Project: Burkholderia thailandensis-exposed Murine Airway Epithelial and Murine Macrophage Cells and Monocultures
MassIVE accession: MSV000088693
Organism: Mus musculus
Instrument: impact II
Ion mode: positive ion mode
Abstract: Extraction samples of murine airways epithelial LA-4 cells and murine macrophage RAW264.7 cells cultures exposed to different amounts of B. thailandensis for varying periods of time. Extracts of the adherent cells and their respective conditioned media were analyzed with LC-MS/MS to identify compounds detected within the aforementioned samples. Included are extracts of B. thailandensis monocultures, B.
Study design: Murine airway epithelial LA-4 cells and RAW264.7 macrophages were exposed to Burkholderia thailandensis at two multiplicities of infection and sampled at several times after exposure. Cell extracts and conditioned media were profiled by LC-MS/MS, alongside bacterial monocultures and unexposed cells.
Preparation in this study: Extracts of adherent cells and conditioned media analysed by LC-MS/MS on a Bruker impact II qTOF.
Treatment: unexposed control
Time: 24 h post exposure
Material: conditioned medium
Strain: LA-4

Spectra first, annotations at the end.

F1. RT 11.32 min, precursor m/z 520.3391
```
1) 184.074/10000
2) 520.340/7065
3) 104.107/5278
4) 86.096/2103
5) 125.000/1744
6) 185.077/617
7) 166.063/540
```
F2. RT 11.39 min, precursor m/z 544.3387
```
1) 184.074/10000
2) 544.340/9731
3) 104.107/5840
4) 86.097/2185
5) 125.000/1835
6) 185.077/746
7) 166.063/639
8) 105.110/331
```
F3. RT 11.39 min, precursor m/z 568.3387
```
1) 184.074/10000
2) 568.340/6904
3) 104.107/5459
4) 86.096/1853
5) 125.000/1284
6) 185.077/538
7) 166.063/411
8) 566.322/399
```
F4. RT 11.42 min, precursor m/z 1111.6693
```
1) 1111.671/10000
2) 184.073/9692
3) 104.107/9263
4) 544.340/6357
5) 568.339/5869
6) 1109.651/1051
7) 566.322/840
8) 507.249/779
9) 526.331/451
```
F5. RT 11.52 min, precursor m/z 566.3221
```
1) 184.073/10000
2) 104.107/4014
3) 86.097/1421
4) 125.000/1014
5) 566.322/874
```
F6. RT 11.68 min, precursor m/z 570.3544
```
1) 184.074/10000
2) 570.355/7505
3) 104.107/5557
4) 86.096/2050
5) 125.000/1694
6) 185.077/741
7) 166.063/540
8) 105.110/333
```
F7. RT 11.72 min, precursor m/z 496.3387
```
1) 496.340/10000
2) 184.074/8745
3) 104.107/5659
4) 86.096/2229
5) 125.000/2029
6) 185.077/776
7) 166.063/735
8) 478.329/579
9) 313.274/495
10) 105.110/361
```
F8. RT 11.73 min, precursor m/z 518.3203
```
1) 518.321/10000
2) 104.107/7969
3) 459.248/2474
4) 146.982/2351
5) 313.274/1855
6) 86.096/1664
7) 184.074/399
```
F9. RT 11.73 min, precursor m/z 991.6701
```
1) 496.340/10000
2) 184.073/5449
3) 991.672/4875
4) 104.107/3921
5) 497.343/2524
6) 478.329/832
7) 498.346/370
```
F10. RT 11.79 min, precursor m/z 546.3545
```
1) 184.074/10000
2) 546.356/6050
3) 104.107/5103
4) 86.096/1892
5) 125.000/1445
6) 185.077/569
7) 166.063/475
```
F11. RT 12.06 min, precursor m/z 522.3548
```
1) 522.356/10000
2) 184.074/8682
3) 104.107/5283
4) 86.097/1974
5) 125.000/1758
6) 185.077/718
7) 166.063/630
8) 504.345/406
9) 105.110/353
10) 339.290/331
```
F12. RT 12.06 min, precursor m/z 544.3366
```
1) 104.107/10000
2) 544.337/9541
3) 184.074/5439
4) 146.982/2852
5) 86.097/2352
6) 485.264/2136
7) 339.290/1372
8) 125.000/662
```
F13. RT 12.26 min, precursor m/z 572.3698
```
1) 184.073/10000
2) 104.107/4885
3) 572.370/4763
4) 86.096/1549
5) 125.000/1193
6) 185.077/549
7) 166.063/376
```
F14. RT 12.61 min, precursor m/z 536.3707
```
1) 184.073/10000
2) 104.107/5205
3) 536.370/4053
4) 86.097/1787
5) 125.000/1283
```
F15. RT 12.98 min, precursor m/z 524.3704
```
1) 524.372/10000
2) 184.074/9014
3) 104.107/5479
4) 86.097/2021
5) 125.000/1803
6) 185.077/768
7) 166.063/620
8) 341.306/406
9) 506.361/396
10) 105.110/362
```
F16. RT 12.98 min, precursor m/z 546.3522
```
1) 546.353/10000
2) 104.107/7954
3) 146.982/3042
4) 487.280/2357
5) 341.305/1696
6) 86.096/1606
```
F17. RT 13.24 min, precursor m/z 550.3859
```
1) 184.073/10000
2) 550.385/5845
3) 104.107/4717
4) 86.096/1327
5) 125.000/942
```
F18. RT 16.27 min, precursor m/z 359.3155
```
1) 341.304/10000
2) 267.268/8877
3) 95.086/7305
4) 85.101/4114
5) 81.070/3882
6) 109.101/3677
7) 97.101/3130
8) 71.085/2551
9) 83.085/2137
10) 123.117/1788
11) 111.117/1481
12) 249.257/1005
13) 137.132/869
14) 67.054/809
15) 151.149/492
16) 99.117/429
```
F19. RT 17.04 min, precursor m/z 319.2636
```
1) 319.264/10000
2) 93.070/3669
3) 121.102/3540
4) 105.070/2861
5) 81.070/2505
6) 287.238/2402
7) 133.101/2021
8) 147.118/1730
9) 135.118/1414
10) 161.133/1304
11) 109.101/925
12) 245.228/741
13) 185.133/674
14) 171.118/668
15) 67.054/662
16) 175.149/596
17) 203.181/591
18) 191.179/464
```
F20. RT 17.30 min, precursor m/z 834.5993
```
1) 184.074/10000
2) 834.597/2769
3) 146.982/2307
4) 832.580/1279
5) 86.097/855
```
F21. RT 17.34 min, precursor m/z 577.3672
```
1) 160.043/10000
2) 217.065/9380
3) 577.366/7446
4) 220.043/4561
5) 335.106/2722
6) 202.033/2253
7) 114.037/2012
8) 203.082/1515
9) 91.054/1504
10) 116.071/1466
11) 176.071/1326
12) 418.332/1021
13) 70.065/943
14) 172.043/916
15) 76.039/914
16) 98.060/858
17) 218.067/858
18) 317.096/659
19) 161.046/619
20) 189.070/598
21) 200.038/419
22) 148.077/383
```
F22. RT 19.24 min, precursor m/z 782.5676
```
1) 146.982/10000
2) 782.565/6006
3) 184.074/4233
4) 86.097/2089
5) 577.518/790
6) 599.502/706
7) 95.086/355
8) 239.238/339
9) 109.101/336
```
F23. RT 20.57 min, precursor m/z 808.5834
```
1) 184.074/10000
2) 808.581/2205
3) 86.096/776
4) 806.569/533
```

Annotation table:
F1 (520.3391): LPC 18:2, C26H50NO7P, [M+H]+; lysophosphatidylcholine by its class-specific fragments.
Fragment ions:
- 86.096 C5H12N+
- 104.107 C5H14NO+
- 125.000 C2H6O4P+
- 166.063 C5H13NO3P+
- 184.074 C5H15NO4P+
- 520.340 C26H51NO7P+ (precursor)
F2 (544.3387): [M+H]+ of LPC 20:4, C28H50NO7P (rule-based lipid annotation). May be an in-source fragment of F4.
Fragment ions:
- 86.097 C5H12N+
- 104.107 C5H14NO+
- 125.000 C2H6O4P+
- 166.063 C5H13NO3P+
- 184.074 C5H15NO4P+
- 544.340 C28H51NO7P+ (precursor)
F3 (568.3387): [M+H]+ of LPC 22:6, C30H50NO7P (rule-based lipid annotation). Co-elutes with F4, which gives this ion as a fragment: possibly formed in the source.
Fragment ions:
- 86.096 C5H12N+
- 104.107 C5H14NO+
- 125.000 C2H6O4P+
- 166.063 C5H13NO3P+
- 184.074 C5H15NO4P+
- 568.340 C30H51NO7P+ (precursor)
F4 (1111.6693): Unknown.
F5 (566.3221): The ion is C28H50NNaO7P+.
Fragment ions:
- 86.097 C5H12N+
- 104.107 C5H14NO+
- 566.322 C28H50NNaO7P+ (precursor)
F6 (570.3544): Level 3: LPC 22:5 | C30H52NO7P | [M+H]+. The chain is known only by its carbons and double bonds.
Fragment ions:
- 86.096 C5H12N+
- 104.107 C5H14NO+
- 125.000 C2H6O4P+
- 166.063 C5H13NO3P+
- 184.074 C5H15NO4P+
- 570.355 C30H53NO7P+ (precursor)
F7 (496.3387): [M+H]+ of LPC 16:0, C24H50NO7P (rule-based lipid annotation).
Fragment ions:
- 86.096 C5H12N+
- 104.107 C5H14NO+
- 125.000 C2H6O4P+
- 166.063 C5H13NO3P+
- 184.074 C5H15NO4P+
- 313.274 C19H37O3+
- 478.329 C24H49NO6P+
- 496.340 C24H51NO7P+ (precursor)
F8 (518.3203): C24H50NO7P, seen as [M+Na]+: LPC 16:0.
Fragment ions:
- 86.096 C5H12N+
- 104.107 C5H14NO+
- 146.982 C2H5NaO4P+
- 313.274 C19H37O3+
- 459.248 C21H41NaO7P+
- 518.321 C24H50NNaO7P+ (precursor)
F9 (991.6701): The ion is C48H101N2O14P2+.
Fragment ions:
- 104.107 C5H14NO+
- 184.073 C5H15NO4P+
- 478.329 C24H49NO6P+
- 496.340 C24H51NO7P+
- 991.672 C48H101N2O14P2+ (precursor)
F10 (546.3545): [M+H]+ of LPC 20:3, C28H52NO7P (rule-based lipid annotation).
Fragment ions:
- 86.096 C5H12N+
- 104.107 C5H14NO+
- 125.000 C2H6O4P+
- 166.063 C5H13NO3P+
- 184.074 C5H15NO4P+
- 546.356 C28H53NO7P+ (precursor)
F11 (522.3548): lysophosphatidylcholine; LPC 18:1; C26H52NO7P; [M+H]+.
Fragment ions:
- 86.097 C5H12N+
- 104.107 C5H14NO+
- 125.000 C2H6O4P+
- 166.063 C5H13NO3P+
- 184.074 C5H15NO4P+
- 504.345 C26H51NO6P+
- 522.356 C26H53NO7P+ (precursor)
F12 (544.3366): Tentative: LPC 18:1 (C26H52NO7P, [M+Na]+).
Fragment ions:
- 86.097 C5H12N+
- 104.107 C5H14NO+
- 146.982 C2H5NaO4P+
- 339.290 C21H39O3+
- 485.264 C23H43NaO7P+
F13 (572.3698): Level 3: LPC 22:4 | C30H54NO7P | [M+H]+.
Fragment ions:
- 86.096 C5H12N+
- 104.107 C5H14NO+
- 125.000 C2H6O4P+
- 184.073 C5H15NO4P+
- 572.370 C30H55NO7P+ (precursor)
F14 (536.3707): Fragments are those of a lysophosphatidylcholine. Mass fits LPC 19:1, C27H54NO7P, as [M+H]+.
Fragment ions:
- 86.097 C5H12N+
- 104.107 C5H14NO+
- 125.000 C2H6O4P+
- 184.073 C5H15NO4P+
- 536.370 C27H55NO7P+ (precursor)
F15 (524.3704): LPC 18:0, C26H54NO7P, [M+H]+; lysophosphatidylcholine by its class-specific fragments. The spectrum gives chain length, not branching or attachment site.
Fragment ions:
- 86.097 C5H12N+
- 104.107 C5H14NO+
- 125.000 C2H6O4P+
- 166.063 C5H13NO3P+
- 184.074 C5H15NO4P+
- 506.361 C26H53NO6P+
- 524.372 C26H55NO7P+ (precursor)
F16 (546.3522): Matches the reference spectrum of LPC 18:0: C26H54NO7P, ion [M+Na]+. Class: lysophosphatidylcholine.
Fragment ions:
- 86.096 C5H12N+
- 104.107 C5H14NO+
- 146.982 C2H5NaO4P+
- 341.305 C21H41O3+
- 487.280 C23H45NaO7P+
- 546.353 C26H54NNaO7P+ (precursor)
F17 (550.3859): lysophosphatidylcholine; LPC 20:1; C28H56NO7P; [M+H]+.
Fragment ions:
- 86.096 C5H12N+
- 104.107 C5H14NO+
- 125.000 C2H6O4P+
- 184.073 C5H15NO4P+
- 550.385 C28H57NO7P+ (precursor)
F18 (359.3155): Tentative: MG 18:0 (C21H42O4, [M+H]+). The spectrum gives chain length, not branching or attachment site.
Fragment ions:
- 67.054 C5H7+
- 71.085 C5H11+
- 81.070 C6H9+
- 83.085 C6H11+
- 85.101 C6H13+
- 95.086 C7H11+
- 97.101 C7H13+
- 99.117 C7H15+
- 109.101 C8H13+
- 111.117 C8H15+
- 123.117 C9H15+
- 137.132 C10H17+
- 151.149 C11H19+
- 249.257 C18H33+
- 267.268 C18H35O+
- 341.304 C21H41O3+
F19 (319.2636): The ion is C21H35O2+.
Fragment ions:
- 67.054 C5H7+
- 81.070 C6H9+
- 93.070 C7H9+
- 105.070 C8H9+
- 109.101 C8H13+
- 121.102 C9H13+
- 133.101 C10H13+
- 135.118 C10H15+
- 161.133 C12H17+
- 171.118 C13H15+
- 175.149 C13H19+
- 191.179 C14H23+
- 287.238 C20H31O+
- 319.264 C21H35O2+ (precursor)
F20 (834.5993): [M+H]+ of PC 40:6, C48H84NO8P.
Fragment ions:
- 86.097 C5H12N+
- 184.074 C5H15NO4P+
- 834.597 C48H85NO8P+ (precursor)
F21 (577.3672): Likely formula C32H52N2O5S ([M+H]+, ion C32H53N2O5S+).
Ranked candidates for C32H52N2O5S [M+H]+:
- CCCCCCCCCCCCCCCCOC(=O)C(NC(=O)Cc1ccccc1)C1NC(C(=O)O)C(C)(C)S1 (in silico): 0.22
- other: 0.78
Fragment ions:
- 70.065 C4H8N+
- 76.039 C2H6NO2+
- 91.054 C7H7+
- 98.060 C5H8NO+
- 114.037 C5H8NS+
- 116.071 C5H10NO2+
- 172.043 C7H10NO2S+
- 176.071 C10H10NO2+
- 200.038 C8H10NO3S+
- 202.033 C11H8NOS+
- 203.082 C11H11N2O2+
- 220.043 C11H10NO2S+
- 335.106 C16H19N2O4S+
- 418.332 C26H44NO3+
- 577.366 C32H53N2O5S+ (precursor)
F22 (782.5676): [M+Na]+ of PC 34:1, C42H82NO8P.
Fragment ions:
- 86.097 C5H12N+
- 146.982 C2H5NaO4P+
- 782.565 C42H82NNaO8P+ (precursor)
F23 (808.5834): Likely formula C46H82NO8P ([M+H]+, ion C46H83NO8P+). Class: Glycerophospholipids.
Fragment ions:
- 86.096 C5H12N+
- 184.074 C5H15NO4P+
- 808.581 C46H83NO8P+ (precursor)
